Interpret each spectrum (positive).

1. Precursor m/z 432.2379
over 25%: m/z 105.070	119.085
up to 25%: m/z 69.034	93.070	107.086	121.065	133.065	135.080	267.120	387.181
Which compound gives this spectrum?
Ion formula probably C24H34NO6+. Confidence 0.85. It comes off at 6.5 min.

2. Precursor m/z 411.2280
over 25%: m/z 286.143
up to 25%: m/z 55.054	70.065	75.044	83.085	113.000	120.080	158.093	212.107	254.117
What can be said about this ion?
The ion is C24H31N2O4+. Confidence 0.99. It comes off at 6.5 min.

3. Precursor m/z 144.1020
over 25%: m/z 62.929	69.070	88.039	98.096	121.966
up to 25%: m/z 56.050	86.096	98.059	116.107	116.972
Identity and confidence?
The ion is C7H14NO2+. Confidence 0.98. It comes off at 6.5 min.

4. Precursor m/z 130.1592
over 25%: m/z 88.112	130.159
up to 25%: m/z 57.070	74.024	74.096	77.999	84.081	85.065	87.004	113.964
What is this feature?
Main product ions: 88.112 C5H14N+, 74.096 C4H12N+, 57.070 C4H9+. The ion is C8H20N+. Class: Organonitrogen compounds. Confidence 1.00. It comes off at 6.6 min.

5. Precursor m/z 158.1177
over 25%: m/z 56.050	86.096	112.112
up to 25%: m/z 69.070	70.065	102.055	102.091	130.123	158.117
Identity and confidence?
Ion C8H16NO2+, likely [M+H]+ of C8H15NO2; structure open. Confidence 0.87. It comes off at 6.6 min.
Structure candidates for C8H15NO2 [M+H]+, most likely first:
2-(ethenylamino)-4-methylpentanoic acid, C=CNC(CC(C)C)C(=O)O 0.13
2-methyl-4-(2-methylpropyl)-1,3-oxazolidin-5-one, CC(C)CC1NC(C)OC1=O 0.04
something else 0.83

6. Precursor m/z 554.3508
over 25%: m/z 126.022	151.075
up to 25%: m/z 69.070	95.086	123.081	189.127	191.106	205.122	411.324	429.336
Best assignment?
Assigned ions: 151.075 C9H11O2+, 126.022 C2H8NO3S+. Ion C30H52NO6S+, likely [M+H]+ of C30H51NO6S; structure open. Class: Prenol lipids. Confidence 0.97. It comes off at 6.6 min.
Structure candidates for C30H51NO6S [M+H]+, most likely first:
Cc1c(O)cc2c(c1C)OC(C)(CCCC(C)CCCC(C)CCCC(C)C(=O)NCCS(=O)(=O)O)CC2 (in silico) 0.20
something else 0.80

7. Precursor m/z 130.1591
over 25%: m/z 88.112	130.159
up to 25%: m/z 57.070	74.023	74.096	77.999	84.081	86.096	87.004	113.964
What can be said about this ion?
Main product ions: 88.112 C5H14N+, 74.096 C4H12N+. The ion is C8H20N+. Class: Organonitrogen compounds. Confidence 1.00. It comes off at 6.6 min.

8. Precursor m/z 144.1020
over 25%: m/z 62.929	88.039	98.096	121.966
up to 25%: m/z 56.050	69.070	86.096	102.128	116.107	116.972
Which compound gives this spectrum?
Assigned ions: 98.096 C6H12N+, 88.039 C3H6NO2+, 69.070 C5H9+. The ion is C7H14NO2+. Confidence 0.98. It comes off at 6.6 min.

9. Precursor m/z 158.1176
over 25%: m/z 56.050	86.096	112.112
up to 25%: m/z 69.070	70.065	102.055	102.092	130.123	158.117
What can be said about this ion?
Ion C8H16NO2+, likely [M+H]+ of C8H15NO2; structure open. Class: Carboxylic acids and derivatives. Confidence 0.87. It comes off at 6.6 min.
Structure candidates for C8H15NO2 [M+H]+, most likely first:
2-(ethenylamino)-4-methylpentanoic acid, C=CNC(CC(C)C)C(=O)O 0.13
2-methyl-4-(2-methylpropyl)-1,3-oxazolidin-5-one, CC(C)CC1NC(C)OC1=O 0.04
something else 0.83

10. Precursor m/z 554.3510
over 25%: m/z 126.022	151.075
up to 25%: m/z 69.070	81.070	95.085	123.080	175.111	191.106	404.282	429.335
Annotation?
Assigned ions: 429.335 C28H45O3+, 191.106 C12H15O2+, 151.075 C9H11O2+, 126.022 C2H8NO3S+. Ion C30H52NO6S+, likely [M+H]+ of C30H51NO6S; structure open. Class: Prenol lipids. Confidence 0.97. It comes off at 6.6 min.
Structure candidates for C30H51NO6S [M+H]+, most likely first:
Cc1c(O)cc2c(c1C)OC(C)(CCCC(C)CCCC(C)CCCC(C)C(=O)NCCS(=O)(=O)O)CC2 (in silico) 0.20
something else 0.80

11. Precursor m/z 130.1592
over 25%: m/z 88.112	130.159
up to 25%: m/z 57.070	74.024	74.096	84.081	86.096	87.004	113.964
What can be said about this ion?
The ion is C8H20N+. Class: Organonitrogen compounds. Confidence 1.00. It comes off at 6.7 min.

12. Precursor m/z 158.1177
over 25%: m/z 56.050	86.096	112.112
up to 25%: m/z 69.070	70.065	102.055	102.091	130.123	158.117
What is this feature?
Fragments: 112.112 C7H14N+, 56.050 C3H6N+. Ion C8H16NO2+, likely [M+H]+ of C8H15NO2; structure open. Class: Carboxylic acids and derivatives. Confidence 0.87. It comes off at 6.7 min.
Structure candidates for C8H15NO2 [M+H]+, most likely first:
2-(ethenylamino)-4-methylpentanoic acid, C=CNC(CC(C)C)C(=O)O 0.13
2-methyl-4-(2-methylpropyl)-1,3-oxazolidin-5-one, CC(C)CC1NC(C)OC1=O 0.04
something else 0.83

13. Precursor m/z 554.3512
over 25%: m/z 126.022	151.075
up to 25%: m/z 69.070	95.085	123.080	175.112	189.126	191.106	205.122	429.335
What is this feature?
Ion C30H52NO6S+, likely [M+H]+ of C30H51NO6S; structure open. Class: Prenol lipids. Confidence 0.96. It comes off at 6.7 min.
Structure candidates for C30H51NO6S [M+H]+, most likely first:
Cc1c(O)cc2c(c1C)OC(C)(CCCC(C)CCCC(C)CCCC(C)C(=O)NCCS(=O)(=O)O)CC2 (in silico) 0.20
something else 0.80

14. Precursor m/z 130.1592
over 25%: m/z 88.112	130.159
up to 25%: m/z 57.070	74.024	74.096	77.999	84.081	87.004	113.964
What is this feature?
The ion is C8H20N+. Class: Organonitrogen compounds. Confidence 1.00. It comes off at 6.7 min.

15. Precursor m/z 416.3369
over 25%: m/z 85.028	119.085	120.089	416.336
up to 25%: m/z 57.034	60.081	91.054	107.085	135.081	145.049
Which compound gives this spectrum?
Peaks explained: 119.085 C9H11+, 85.028 C4H5O2+, 60.081 C3H10N+. CAR 16:0;O, C23H45NO5, [M+H]+; acylcarnitine by its class-specific fragments. It comes off at 6.7 min.

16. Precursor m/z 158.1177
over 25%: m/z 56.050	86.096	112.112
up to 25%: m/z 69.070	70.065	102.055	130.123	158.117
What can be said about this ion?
Fragment formulas: 112.112 C7H14N+, 102.055 C4H8NO2+, 86.096 C5H12N+, 56.050 C3H6N+. Ion C8H16NO2+, likely [M+H]+ of C8H15NO2; structure open. Confidence 0.87. It comes off at 6.7 min.
Structure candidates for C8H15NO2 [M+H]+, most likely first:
2-(ethenylamino)-4-methylpentanoic acid, C=CNC(CC(C)C)C(=O)O 0.13
2-methyl-4-(2-methylpropyl)-1,3-oxazolidin-5-one, CC(C)CC1NC(C)OC1=O 0.04
something else 0.83

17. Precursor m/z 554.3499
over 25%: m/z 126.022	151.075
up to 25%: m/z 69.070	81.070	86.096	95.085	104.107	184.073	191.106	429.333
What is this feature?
Main product ions: 191.106 C12H15O2+, 151.075 C9H11O2+, 126.022 C2H8NO3S+, 104.107 C5H14NO+, 86.096 C5H12N+, 81.070 C6H9+. Ion C30H52NO6S+, likely [M+H]+ of C30H51NO6S; structure open. Class: Prenol lipids. Confidence 0.94. It comes off at 6.8 min.
Structure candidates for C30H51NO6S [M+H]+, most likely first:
Cc1c(O)cc2c(c1C)OC(C)(CCCC(C)CCCC(C)CCCC(C)C(=O)NCCS(=O)(=O)O)CC2 (in silico) 0.20
something else 0.80

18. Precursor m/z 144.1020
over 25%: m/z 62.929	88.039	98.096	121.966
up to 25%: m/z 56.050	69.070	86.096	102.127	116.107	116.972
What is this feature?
Peaks explained: 98.096 C6H12N+, 88.039 C3H6NO2+. The ion is C7H14NO2+. Confidence 0.98. It comes off at 6.8 min.

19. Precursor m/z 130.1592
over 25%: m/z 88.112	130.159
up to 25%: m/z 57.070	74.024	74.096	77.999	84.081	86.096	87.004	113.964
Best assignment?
The ion is C8H20N+. Class: Organonitrogen compounds. Confidence 1.00. It comes off at 6.8 min.

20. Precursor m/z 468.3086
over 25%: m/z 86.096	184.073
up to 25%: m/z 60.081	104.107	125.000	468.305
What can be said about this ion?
LPC 14:0, C22H46NO7P, [M+H]+; lysophosphatidylcholine by its class-specific fragments. It comes off at 6.8 min.

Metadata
Organism: Mus musculus
Mass spectrometer: Q Exactive
Dataset: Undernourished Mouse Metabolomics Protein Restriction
